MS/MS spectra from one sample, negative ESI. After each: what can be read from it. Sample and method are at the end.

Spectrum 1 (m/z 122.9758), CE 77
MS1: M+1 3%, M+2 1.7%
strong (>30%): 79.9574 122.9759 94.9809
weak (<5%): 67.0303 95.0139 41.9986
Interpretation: Likely formula C2H4O4S ([M-H]-, ion C2H3O4S-). Likely class: Organic sulfonic acids and derivatives. Confidence 0.99. Retention time: 261 s.
Chance of each structure for C2H4O4S [M-H]-: Sulfoacetaldehyde, O=CCS(=O)(=O)O: 0.48; oxirane-2-sulfonic acid, O=S(=O)(O)C1CO1: 0.04; other: 0.48
Fragment ions: 122.9759: precursor; 94.9809: CH3O3S-

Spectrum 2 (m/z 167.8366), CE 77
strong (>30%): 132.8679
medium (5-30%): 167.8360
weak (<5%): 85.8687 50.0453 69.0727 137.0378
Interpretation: Unknown. Retention time: 261 s.

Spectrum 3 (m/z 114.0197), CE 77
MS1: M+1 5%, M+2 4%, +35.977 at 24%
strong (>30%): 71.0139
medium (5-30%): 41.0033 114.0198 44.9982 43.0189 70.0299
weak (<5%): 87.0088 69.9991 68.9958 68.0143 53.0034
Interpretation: The ion is C4H4NO3-. Confidence 1.00. Retention time: 261 s.
Fragment ions: 114.0198: precursor; 87.0088: C3H3O3-; 71.0139: C3H3O2-; 70.0299: C3H4NO-; 44.9982: CHO2-; 43.0189: C2H3O-; 41.0033: C2HO-

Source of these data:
Organism or sample type: Mus musculus
MS platform: Thermo orbitrap exploris 240
Preparation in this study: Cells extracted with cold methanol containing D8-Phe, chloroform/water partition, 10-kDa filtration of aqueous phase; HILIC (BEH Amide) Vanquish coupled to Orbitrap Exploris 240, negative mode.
Sample metadata: treatment: unlabeled BCAA; material: differentiated brown adipocytes; genotype: control (empty vector); chromatography: HILIC; ACQUITY UPLC BEH Amide (100 × 2.1mm, 1.7um)
Project: 13C BCAA tracing in differentiated brown adipocyte
Repository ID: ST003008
